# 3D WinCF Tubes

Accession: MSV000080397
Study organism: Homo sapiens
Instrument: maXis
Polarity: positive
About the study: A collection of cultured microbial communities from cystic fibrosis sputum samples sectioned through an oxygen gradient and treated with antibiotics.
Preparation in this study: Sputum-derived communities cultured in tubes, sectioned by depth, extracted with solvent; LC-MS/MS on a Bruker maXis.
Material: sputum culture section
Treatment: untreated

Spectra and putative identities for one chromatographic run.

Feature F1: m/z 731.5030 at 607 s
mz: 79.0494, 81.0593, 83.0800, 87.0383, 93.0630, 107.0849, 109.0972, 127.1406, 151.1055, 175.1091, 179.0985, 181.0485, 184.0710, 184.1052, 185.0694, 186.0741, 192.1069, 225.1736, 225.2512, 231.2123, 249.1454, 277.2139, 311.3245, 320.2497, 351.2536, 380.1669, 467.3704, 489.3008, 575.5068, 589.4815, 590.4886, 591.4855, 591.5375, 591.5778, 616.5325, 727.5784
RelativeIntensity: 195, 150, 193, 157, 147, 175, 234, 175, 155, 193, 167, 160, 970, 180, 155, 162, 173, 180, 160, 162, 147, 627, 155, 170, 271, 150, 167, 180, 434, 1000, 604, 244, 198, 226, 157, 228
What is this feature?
No annotation.

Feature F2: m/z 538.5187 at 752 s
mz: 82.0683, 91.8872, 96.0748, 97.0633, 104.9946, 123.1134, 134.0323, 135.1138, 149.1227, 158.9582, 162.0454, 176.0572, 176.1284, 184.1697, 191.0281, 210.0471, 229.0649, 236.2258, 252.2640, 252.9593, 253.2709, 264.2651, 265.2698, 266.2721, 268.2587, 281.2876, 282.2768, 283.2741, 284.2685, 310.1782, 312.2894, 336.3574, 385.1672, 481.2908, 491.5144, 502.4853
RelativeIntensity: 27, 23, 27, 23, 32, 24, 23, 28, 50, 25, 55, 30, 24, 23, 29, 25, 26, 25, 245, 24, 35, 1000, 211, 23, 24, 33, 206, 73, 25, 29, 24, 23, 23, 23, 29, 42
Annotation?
Cer 18:1;O2/16:0, C34H67NO3, [M+H]+; ceramide by its class-specific fragments.
Assigned peaks: 282.2768 C18H36NO+

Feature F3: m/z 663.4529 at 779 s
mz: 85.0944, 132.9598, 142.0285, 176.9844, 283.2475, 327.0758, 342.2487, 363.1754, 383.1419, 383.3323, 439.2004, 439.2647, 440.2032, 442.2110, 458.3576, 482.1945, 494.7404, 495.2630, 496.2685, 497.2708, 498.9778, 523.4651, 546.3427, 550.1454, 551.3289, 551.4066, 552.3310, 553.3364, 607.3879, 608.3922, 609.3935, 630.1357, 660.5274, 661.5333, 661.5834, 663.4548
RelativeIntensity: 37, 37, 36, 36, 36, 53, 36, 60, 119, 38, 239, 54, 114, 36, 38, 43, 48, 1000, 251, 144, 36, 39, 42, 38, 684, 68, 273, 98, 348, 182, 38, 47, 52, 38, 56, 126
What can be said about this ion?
Level 3: C42H63O4P | [M+H]+ | Tris(2,4-di-tert-butylphenyl)phosphate or isomer | CC(C)(C)c1ccc(OP(=O)(Oc2ccc(C(C)(C)C)cc2C(C)(C)C)Oc2ccc(C(C)(C)C)cc2C(C)(C)C)c(C(C)(C)C)c1. Class: Organic acids and derivatives / Organic phosphoric acids and derivatives.
Assigned peaks: 663.4548 precursor; 607.3879 C38H56O4P+ loss of C4H8; 551.3289 C34H48O4P+ loss of C8H16; 495.2630 C30H40O4P+ loss of C12H24; 439.2004 C26H32O4P+; 383.1419 C22H24O4P+; 327.0758 C18H16O4P+

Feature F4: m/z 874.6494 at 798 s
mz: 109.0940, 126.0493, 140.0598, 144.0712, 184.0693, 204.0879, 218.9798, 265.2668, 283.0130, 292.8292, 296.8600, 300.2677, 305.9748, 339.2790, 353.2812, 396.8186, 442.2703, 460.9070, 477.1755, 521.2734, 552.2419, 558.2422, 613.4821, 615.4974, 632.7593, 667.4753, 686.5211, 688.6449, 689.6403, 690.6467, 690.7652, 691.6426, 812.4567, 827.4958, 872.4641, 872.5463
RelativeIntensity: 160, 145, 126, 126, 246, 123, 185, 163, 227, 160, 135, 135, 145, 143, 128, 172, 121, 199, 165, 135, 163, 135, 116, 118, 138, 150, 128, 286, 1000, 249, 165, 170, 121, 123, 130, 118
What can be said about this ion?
[M+H]+ of PS 42:1, C48H92NO10P (rule-based lipid annotation).
Assigned peaks: 690.6467 C41H89NO4P+ loss of C7H4O6; 689.6403 C45H85O4+ loss of C3H8NO6P; 613.4821 C32H70O8P+; 300.2677 C21H34N+
